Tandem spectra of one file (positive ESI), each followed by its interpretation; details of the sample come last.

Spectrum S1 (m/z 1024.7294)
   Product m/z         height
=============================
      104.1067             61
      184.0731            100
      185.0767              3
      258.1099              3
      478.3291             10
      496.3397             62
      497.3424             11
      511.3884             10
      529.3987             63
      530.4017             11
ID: Unassigned. Retention time: 458 s.

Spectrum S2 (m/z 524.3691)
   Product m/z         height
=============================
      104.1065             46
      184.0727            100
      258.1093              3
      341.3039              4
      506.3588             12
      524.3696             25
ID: LPC 18:0, C26H54NO7P, [M+H]+; lysophosphatidylcholine by its class-specific fragments. Retention time: 559 s.
Peak formulas, by exact mass: 524.3696 C26H55NO7P+ precursor | 506.3588 C26H53NO6P+ loss of H2O | 184.0727 C5H15NO4P+ | 104.1065 C5H14NO+

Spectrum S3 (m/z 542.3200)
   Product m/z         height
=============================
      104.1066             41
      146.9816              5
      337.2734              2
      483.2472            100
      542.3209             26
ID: C26H50NNaO7P+; most likely C26H50NO7P as [M+Na]+. No structure assigned. Likely class: Glycerophospholipids. Retention time: 403 s.
Peak formulas, by exact mass: 542.3209 C26H50NNaO7P+ precursor | 483.2472 C23H41NaO7P+ loss of C3H9N | 146.9816 C2H5NaO4P+ | 104.1066 C5H14NO+

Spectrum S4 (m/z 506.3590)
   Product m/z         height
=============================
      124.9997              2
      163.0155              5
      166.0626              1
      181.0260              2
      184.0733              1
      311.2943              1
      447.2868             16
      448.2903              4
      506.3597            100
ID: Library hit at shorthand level: LPC O-18:2 | C26H52NO6P | [M+H]+. Compound class: ether lysophosphatidylcholine. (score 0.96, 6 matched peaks). Retention time: 542 s.
Peak formulas, by exact mass: 506.3597 C26H53NO6P+ precursor | 447.2868 C23H44O6P+ loss of C3H9N | 184.0733 C5H15NO4P+ | 181.0260 C5H10O5P+ | 163.0155 C5H8O4P+ | 124.9997 C2H6O4P+

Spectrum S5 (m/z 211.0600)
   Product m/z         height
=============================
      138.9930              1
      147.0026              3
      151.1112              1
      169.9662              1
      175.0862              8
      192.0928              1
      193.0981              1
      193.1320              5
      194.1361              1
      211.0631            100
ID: No confident match or formula. Retention time: 178 s.

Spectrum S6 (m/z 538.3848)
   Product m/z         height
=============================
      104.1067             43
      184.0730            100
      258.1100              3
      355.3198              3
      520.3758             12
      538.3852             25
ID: LPC 19:0, C27H56NO7P, [M+H]+; lysophosphatidylcholine by its class-specific fragments. Retention time: 600 s.
Peak formulas, by exact mass: 538.3852 C27H57NO7P+ precursor | 520.3758 C27H55NO6P+ loss of H2O | 184.0730 C5H15NO4P+ | 104.1067 C5H14NO+

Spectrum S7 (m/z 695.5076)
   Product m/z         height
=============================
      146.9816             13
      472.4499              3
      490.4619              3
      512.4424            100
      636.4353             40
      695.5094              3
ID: C37H73N2NaO6P+; most likely C37H73N2O6P as [M+Na]+. No structure assigned. Likely class: Sphingolipids. Retention time: 831 s.
Peak formulas, by exact mass: 695.5094 C37H73N2NaO6P+ precursor | 636.4353 C34H64NNaO6P+ loss of C3H9N | 512.4424 C32H59NNaO2+ | 146.9816 C2H5NaO4P+

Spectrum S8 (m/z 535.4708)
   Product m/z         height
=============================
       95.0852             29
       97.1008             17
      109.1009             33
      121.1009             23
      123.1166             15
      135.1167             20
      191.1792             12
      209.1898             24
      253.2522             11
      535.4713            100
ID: Composition C34H63O4+; not identified further. Likely class: Glycerolipids. Retention time: 828 s.
Peak formulas, by exact mass: 535.4713 C34H63O4+ precursor | 253.2522 C17H33O+ | 209.1898 C14H25O+ | 191.1792 C14H23+ | 135.1167 C10H15+ | 123.1166 C9H15+ | 121.1009 C9H13+ | 109.1009 C8H13+ | 97.1008 C7H13+ | 95.0852 C7H11+

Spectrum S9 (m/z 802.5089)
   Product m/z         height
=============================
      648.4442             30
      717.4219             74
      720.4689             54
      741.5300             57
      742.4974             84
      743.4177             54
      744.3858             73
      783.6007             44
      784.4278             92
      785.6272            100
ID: No confident match or formula. Retention time: 640 s.

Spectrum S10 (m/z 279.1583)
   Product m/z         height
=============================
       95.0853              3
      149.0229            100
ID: C16H23O4+; most likely C16H22O4 as [M+H]+. No structure assigned. Likely class: Benzene and substituted derivatives. Retention time: 642 s.
Peak formulas, by exact mass: 149.0229 C8H5O3+
Structure candidates for C16H22O4 [M+H]+, most likely first: Dibutyl phthalate, CCCCOC(=O)c1ccccc1C(=O)OCCCC: 0.30 | Diisobutyl phthalate, CC(C)COC(=O)c1ccccc1C(=O)OCC(C)C: 0.09 | Octyl hydrogen phthalate, CCCCCCCCOC(=O)c1ccccc1C(=O)O: 0.05 | other: 0.56

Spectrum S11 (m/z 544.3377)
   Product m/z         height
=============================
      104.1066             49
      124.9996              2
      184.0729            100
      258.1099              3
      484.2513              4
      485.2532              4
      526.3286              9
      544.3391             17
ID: LPC 20:4, C28H50NO7P, [M+H]+; lysophosphatidylcholine by its class-specific fragments. The chain is known only by its carbons and double bonds. Retention time: 407 s.
Peak formulas, by exact mass: 544.3391 C28H51NO7P+ precursor | 526.3286 C28H49NO6P+ loss of H2O | 184.0729 C5H15NO4P+ | 104.1066 C5H14NO+

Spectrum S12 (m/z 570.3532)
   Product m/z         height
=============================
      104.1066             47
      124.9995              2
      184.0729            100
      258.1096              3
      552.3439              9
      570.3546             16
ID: Lipid: LPC 22:5 (C30H52NO7P, [M+H]+). Retention time: 415 s.
Peak formulas, by exact mass: 570.3546 C30H53NO7P+ precursor | 552.3439 C30H51NO6P+ loss of H2O | 184.0729 C5H15NO4P+ | 104.1066 C5H14NO+

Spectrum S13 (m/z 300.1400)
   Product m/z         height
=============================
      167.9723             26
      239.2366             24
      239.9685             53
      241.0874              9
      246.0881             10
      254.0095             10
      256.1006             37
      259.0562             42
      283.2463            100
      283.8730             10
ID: Not annotated. Retention time: 665 s.

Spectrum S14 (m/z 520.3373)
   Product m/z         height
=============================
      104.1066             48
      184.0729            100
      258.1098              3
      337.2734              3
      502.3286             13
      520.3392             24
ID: [M+H]+ of LPC 18:2, C26H50NO7P (rule-based lipid annotation). Retention time: 409 s.
Peak formulas, by exact mass: 520.3392 C26H51NO7P+ precursor | 502.3286 C26H49NO6P+ loss of H2O | 184.0729 C5H15NO4P+ | 104.1066 C5H14NO+

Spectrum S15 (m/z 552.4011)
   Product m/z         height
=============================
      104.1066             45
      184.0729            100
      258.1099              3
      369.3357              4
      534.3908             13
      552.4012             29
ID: LPC 20:0, C28H58NO7P, [M+H]+; lysophosphatidylcholine by its class-specific fragments. The spectrum gives chain length, not branching or attachment site. Retention time: 658 s.
Peak formulas, by exact mass: 552.4012 C28H59NO7P+ precursor | 534.3908 C28H57NO6P+ loss of H2O | 184.0729 C5H15NO4P+ | 104.1066 C5H14NO+

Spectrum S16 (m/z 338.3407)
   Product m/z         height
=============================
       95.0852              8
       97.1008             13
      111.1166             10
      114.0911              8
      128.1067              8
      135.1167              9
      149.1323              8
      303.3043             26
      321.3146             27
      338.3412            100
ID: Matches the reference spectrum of FA 22:1 amide: C22H43NO, ion [M+H]+. Belongs to fatty acid amide. Retention time: 839 s.
Peak formulas, by exact mass: 338.3412 C22H44NO+ precursor | 321.3146 C22H41O+ loss of NH3 | 303.3043 C22H39+ loss of H2O + NH3 | 149.1323 C11H17+ | 135.1167 C10H15+ | 128.1067 C7H14NO+ | 114.0911 C6H12NO+ | 111.1166 C8H15+ | 97.1008 C7H13+

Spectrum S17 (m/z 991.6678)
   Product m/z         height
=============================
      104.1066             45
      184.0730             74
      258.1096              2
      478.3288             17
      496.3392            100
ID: Composition C48H101N2O14P2+; not identified further. Likely class: Glycerophospholipids. Retention time: 454 s.
Peak formulas, by exact mass: 184.0730 C5H15NO4P+ | 104.1066 C5H14NO+

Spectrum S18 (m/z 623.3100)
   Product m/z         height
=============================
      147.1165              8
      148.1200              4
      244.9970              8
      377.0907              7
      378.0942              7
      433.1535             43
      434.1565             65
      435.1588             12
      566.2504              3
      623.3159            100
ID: No confident match or formula. Retention time: 721 s.

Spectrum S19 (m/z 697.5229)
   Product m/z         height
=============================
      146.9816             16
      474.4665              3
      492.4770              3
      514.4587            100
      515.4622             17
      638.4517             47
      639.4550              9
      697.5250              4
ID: [M+Na]+ of SM 32:1;O2, C37H75N2O6P. Retention time: 948 s.
Peak formulas, by exact mass: 697.5250 C37H75N2NaO6P+ precursor | 638.4517 C34H66NNaO6P+ loss of C3H9N | 514.4587 C32H61NNaO2+ | 146.9816 C2H5NaO4P+

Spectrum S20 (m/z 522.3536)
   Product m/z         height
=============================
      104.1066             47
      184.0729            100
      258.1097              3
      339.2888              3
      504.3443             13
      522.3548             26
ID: Lipid: LPC 18:1 (C26H52NO7P, [M+H]+). Double-bond position and branching are not determined. Retention time: 461 s.
Peak formulas, by exact mass: 522.3548 C26H53NO7P+ precursor | 504.3443 C26H51NO6P+ loss of H2O | 184.0729 C5H15NO4P+ | 104.1066 C5H14NO+

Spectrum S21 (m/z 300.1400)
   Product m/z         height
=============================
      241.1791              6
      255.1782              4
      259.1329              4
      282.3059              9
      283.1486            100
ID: Unassigned. Retention time: 186 s.

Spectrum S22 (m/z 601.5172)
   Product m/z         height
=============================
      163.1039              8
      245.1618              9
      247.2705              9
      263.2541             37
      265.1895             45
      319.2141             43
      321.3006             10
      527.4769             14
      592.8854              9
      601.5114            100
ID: Unassigned. Retention time: 936 s.

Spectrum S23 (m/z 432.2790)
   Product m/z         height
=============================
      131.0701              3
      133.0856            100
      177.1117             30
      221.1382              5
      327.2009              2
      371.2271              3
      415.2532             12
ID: C18H38O10, seen as [M+NH4]+; assigned to Nonaethylene glycol, OCCOCCOCCOCCOCCOCCOCCOCCOCCO. Likely class: Organooxygen compounds. Retention time: 146 s.
Peak formulas, by exact mass: 415.2532 C18H39O10+ loss of NH3 | 221.1382 C10H21O5+ (piece *CCOCCOCCOCCOCCO) | 177.1117 C8H17O4+ (piece *CCOCCOCCOCCO) | 133.0856 C6H13O3+ (piece *CCOCCOCCO)
Structure candidates for C18H38O10 [M+NH4]+, most likely first: Nonaethylene glycol, OCCOCCOCCOCCOCCOCCOCCOCCOCCO: 0.92 | other: 0.08

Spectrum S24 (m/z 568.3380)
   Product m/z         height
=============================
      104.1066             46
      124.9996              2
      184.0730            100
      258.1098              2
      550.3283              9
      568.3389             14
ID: [M+H]+ of LPC 22:6, C30H50NO7P (rule-based lipid annotation). Double-bond position and branching are not determined. Retention time: 390 s.
Peak formulas, by exact mass: 568.3389 C30H51NO7P+ precursor | 550.3283 C30H49NO6P+ loss of H2O | 184.0730 C5H15NO4P+ | 104.1066 C5H14NO+

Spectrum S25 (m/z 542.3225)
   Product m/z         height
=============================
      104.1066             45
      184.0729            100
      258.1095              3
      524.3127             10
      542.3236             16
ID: Level 3: LPC 20:5 | C28H48NO7P | [M+H]+. Retention time: 355 s.
Peak formulas, by exact mass: 542.3236 C28H49NO7P+ precursor | 524.3127 C28H47NO6P+ loss of H2O | 184.0729 C5H15NO4P+ | 104.1066 C5H14NO+

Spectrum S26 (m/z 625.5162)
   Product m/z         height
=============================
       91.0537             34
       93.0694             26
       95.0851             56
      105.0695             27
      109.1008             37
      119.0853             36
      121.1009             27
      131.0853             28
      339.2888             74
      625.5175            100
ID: C41H69O4+; most likely C41H70O5 as [M+H-H2O]+. No structure assigned. Likely class: Glycerolipids. Retention time: 911 s.
Peak formulas, by exact mass: 625.5175 C41H69O4+ precursor | 339.2888 C21H39O3+ | 131.0853 C10H11+ | 121.1009 C9H13+ | 119.0853 C9H11+ | 109.1008 C8H13+ | 105.0695 C8H9+ | 95.0851 C7H11+ | 93.0694 C7H9+ | 91.0537 C7H7+

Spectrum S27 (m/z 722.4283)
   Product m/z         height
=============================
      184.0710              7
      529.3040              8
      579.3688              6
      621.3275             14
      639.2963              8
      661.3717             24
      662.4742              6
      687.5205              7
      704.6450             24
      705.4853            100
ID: No confident match or formula. Retention time: 726 s.

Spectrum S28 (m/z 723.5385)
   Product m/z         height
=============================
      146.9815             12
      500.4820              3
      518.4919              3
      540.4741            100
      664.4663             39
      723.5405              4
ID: [M+Na]+ of SM 34:2;O2, C39H77N2O6P. Retention time: 979 s.
Peak formulas, by exact mass: 723.5405 C39H77N2NaO6P+ precursor | 664.4663 C36H68NNaO6P+ loss of C3H9N | 540.4741 C34H63NNaO2+ | 146.9815 C2H5NaO4P+

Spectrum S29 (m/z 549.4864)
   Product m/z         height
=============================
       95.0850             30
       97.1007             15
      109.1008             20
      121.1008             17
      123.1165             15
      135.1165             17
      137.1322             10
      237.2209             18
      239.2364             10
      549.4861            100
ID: Composition C35H65O4+; not identified further. Likely class: Glycerolipids. Retention time: 891 s.
Peak formulas, by exact mass: 549.4861 C35H65O4+ precursor | 239.2364 C16H31O+ | 237.2209 C16H29O+ | 137.1322 C10H17+ | 135.1165 C10H15+ | 123.1165 C9H15+ | 121.1008 C9H13+ | 109.1008 C8H13+ | 97.1007 C7H13+ | 95.0850 C7H11+

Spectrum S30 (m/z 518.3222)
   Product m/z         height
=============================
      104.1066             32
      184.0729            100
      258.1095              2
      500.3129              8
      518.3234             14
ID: Lipid: LPC 18:3 (C26H48NO7P, [M+H]+). Retention time: 358 s.
Peak formulas, by exact mass: 518.3234 C26H49NO7P+ precursor | 500.3129 C26H47NO6P+ loss of H2O | 184.0729 C5H15NO4P+ | 104.1066 C5H14NO+

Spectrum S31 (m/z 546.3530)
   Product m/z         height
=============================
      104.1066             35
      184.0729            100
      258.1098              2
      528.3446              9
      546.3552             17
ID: Fragments are those of a lysophosphatidylcholine. Mass fits LPC 20:3, C28H52NO7P, as [M+H]+. Retention time: 427 s.
Peak formulas, by exact mass: 546.3552 C28H53NO7P+ precursor | 528.3446 C28H51NO6P+ loss of H2O | 184.0729 C5H15NO4P+ | 104.1066 C5H14NO+

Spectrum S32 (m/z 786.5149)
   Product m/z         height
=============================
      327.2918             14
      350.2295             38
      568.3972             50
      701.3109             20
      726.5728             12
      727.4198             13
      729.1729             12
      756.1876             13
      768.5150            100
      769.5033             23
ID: No confident match or formula. Retention time: 660 s.

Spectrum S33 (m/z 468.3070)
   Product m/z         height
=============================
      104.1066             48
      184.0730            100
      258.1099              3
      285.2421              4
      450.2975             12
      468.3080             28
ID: lysophosphatidylcholine; LPC 14:0; C22H46NO7P; [M+H]+. Retention time: 368 s.
Peak formulas, by exact mass: 468.3080 C22H47NO7P+ precursor | 450.2975 C22H45NO6P+ loss of H2O | 285.2421 C17H33O3+ | 184.0730 C5H15NO4P+ | 104.1066 C5H14NO+

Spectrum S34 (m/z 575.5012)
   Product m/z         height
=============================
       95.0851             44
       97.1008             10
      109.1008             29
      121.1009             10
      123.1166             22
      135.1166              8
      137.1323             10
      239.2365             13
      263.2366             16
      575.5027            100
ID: Composition C37H67O4+; not identified further. Likely class: Glycerolipids. Retention time: 908 s.
Peak formulas, by exact mass: 575.5027 C37H67O4+ precursor | 263.2366 C18H31O+ | 239.2365 C16H31O+ | 137.1323 C10H17+ | 135.1166 C10H15+ | 123.1166 C9H15+ | 121.1009 C9H13+ | 109.1008 C8H13+ | 97.1008 C7H13+ | 95.0851 C7H11+

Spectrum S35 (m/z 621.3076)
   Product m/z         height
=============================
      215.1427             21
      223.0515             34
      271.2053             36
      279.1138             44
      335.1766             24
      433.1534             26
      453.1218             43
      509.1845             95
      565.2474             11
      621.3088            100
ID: C33H51O7P2+; most likely C33H50O7P2 as [M+H]+. No structure assigned. Likely class: Benzene and substituted derivatives. Retention time: 727 s.
Peak formulas, by exact mass: 621.3088 C33H51O7P2+ precursor | 565.2474 C29H43O7P2+ loss of C4H8 | 509.1845 C25H35O7P2+ | 453.1218 C21H27O7P2+ | 433.1534 C19H31O7P2+ | 335.1766 C19H28O3P+ | 279.1138 C15H20O3P+ | 271.2053 C19H27O+ | 223.0515 C11H12O3P+ | 215.1427 C15H19O+
Structure candidates for C33H50O7P2 [M+H]+, most likely first: CC(C)(C)c1ccc(OP2OCC3(CO2)COP(=O)(Oc2ccc(C(C)(C)C)cc2C(C)(C)C)OC3)c(C(C)(C)C)c1: 0.30 | CC(C)(C)c1ccc(OP2(=O)OCC3(CO2)COP(=O)(c2ccc(C(C)(C)C)cc2C(C)(C)C)OC3)c(C(C)(C)C)c1 (in silico): 0.04 | other: 0.66

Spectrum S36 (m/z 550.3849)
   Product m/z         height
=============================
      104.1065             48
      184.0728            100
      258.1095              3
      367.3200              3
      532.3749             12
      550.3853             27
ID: Level 3: LPC 20:1 | C28H56NO7P | [M+H]+. Retention time: 551 s.
Peak formulas, by exact mass: 550.3853 C28H57NO7P+ precursor | 532.3749 C28H55NO6P+ loss of H2O | 184.0728 C5H15NO4P+ | 104.1065 C5H14NO+

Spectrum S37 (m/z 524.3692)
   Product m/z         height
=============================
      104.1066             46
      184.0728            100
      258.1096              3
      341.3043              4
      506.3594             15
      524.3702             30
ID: [M+H]+ of LPC 18:0, C26H54NO7P (rule-based lipid annotation). Retention time: 539 s.
Peak formulas, by exact mass: 524.3702 C26H55NO7P+ precursor | 506.3594 C26H53NO6P+ loss of H2O | 184.0728 C5H15NO4P+ | 104.1066 C5H14NO+

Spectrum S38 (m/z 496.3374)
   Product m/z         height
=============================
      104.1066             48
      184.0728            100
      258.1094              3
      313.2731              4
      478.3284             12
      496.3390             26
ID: Lipid: LPC 16:0 (C24H50NO7P, [M+H]+). Retention time: 450 s.
Peak formulas, by exact mass: 496.3390 C24H51NO7P+ precursor | 478.3284 C24H49NO6P+ loss of H2O | 184.0728 C5H15NO4P+ | 104.1066 C5H14NO+

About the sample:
Species: Homo sapiens
Mass spectrometer: LTQ Velos ETD
This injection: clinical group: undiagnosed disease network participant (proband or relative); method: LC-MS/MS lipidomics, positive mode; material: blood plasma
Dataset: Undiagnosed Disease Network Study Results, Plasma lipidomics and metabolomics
